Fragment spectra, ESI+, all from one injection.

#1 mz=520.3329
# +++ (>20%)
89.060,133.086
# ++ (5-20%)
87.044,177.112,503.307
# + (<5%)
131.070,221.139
Level 2: undecaethylene glycol | C22H46O12 | [M+NH4]+ | C(COCCOCCOCCOCCO)OCCOCCOCCOCCOCCOCCO A positional isomer or stereoisomer could give the same spectrum. Class: Organic oxygen compounds / Organooxygen compounds. RT = 244 s.
Peaks: 87.044 C4H7O2+; 89.060 C4H9O2+ (piece *CCOCCO); 131.070 C6H11O3+; 177.112 C8H17O4+ (piece *CCOCCOCCOCCO); 221.139 C10H21O5+ (piece *CCOCCOCCOCCOCCO); 503.307 C22H47O12+ (loss of NH3)

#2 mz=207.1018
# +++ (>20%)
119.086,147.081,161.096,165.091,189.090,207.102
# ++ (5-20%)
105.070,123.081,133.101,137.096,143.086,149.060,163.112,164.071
Ion formula C12H15O3+; adduct and structure open. (p = 1.00). RT = 247 s.
Peaks: 105.070 C8H9+ (loss of C4H6O3); 119.086 C9H11+ (loss of C3H4O3); 123.081 C8H11O+ (loss of C4H4O2); 137.096 C9H13O+ (loss of C3H2O2); 143.086 C11H11+ (loss of CH2O2 + H2O); 147.081 C10H11O+ (loss of C2H4O2); 149.060 C9H9O2+ (loss of C3H6O); 161.096 C11H13O+ (loss of CH2O2); 163.112 C11H15O+ (loss of CO2); 165.091 C10H13O2+ (loss of C2H2O); 189.090 C12H13O2+ (loss of H2O); 207.102 C12H15O3+ (precursor)

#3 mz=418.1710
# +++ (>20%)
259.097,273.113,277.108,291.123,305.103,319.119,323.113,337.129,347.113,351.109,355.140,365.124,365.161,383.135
C18H28NO10+; most likely C18H24O10 as [M+NH4]+. No structure assigned. (p = 0.96). RT = 245 s.
Peaks: 259.097 C15H15O4+ (loss of C3H13NO6); 273.113 C16H17O4+ (loss of C2H11NO6); 277.108 C15H17O5+ (loss of C3H11NO5); 291.123 C16H19O5+ (loss of C2H9NO5); 305.103 C16H17O6+ (loss of C2H11NO4); 319.119 C17H19O6+ (loss of CH9NO4); 323.113 C16H19O7+ (loss of C2H9NO3); 337.129 C17H21O7+ (loss of CH7NO3); 347.113 C18H19O7+ (loss of H9NO3); 351.109 C17H19O8+ (loss of CH9NO2); 355.140 C17H23O8+ (loss of CH5NO2); 365.124 C18H21O8+ (loss of 2 H2O + NH3); 383.135 C18H23O9+ (loss of H2O + NH3)

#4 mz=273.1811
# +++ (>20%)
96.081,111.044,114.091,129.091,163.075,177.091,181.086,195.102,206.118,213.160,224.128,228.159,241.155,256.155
C13H25N2O4+; most likely C13H24N2O4 as [M+H]+. No structure assigned. (p = 0.95). RT = 247 s.
Peaks: 96.081 C6H10N+ (loss of C7H15NO4); 111.044 C6H7O2+ (loss of C7H18N2O2); 114.091 C6H12NO+ (loss of C7H13NO3); 129.091 C7H13O2+ (loss of C6H12N2O2); 163.075 C10H11O2+ (loss of C3H14N2O2); 177.091 C11H13O2+ (loss of C2H12N2O2); 181.086 C10H13O3+ (loss of C3H12N2O); 195.102 C11H15O3+ (loss of C2H10N2O); 206.118 C12H16NO2+ (loss of CH9NO2); 213.160 C11H21N2O2+ (loss of C2H4O2); 224.128 C12H18NO3+ (loss of CH7NO); 228.159 C12H22NO3+ (loss of CH3NO); 241.155 C12H21N2O3+ (loss of CH4O); 256.155 C13H22NO4+ (loss of NH3)

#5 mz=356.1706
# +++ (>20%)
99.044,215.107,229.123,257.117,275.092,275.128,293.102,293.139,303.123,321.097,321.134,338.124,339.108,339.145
C17H26NO7+; most likely C17H22O7 as [M+NH4]+. No structure assigned. (p = 0.99). RT = 245 s.
Peaks: 99.044 C5H7O2+; 215.107 C14H15O2+ (loss of C3H11NO5); 229.123 C15H17O2+ (loss of C2H9NO5); 257.117 C16H17O3+ (loss of CH9NO4); 275.092 C15H15O5+ (loss of C2H11NO2); 275.128 C16H19O4+ (loss of CH7NO3); 293.102 C15H17O6+ (loss of C2H9NO); 293.139 C16H21O5+ (loss of CH5NO2); 303.123 C17H19O5+ (loss of 2 H2O + NH3); 321.134 C17H21O6+ (loss of H2O + NH3)

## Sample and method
Source given for the study: Ocean Environmental Samples
Instrument: Q Exactive
Sample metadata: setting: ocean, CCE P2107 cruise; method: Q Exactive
Dataset: 220420 CCEP2107JA EnvMetabOrbi
Keywords: Ocean
MassIVE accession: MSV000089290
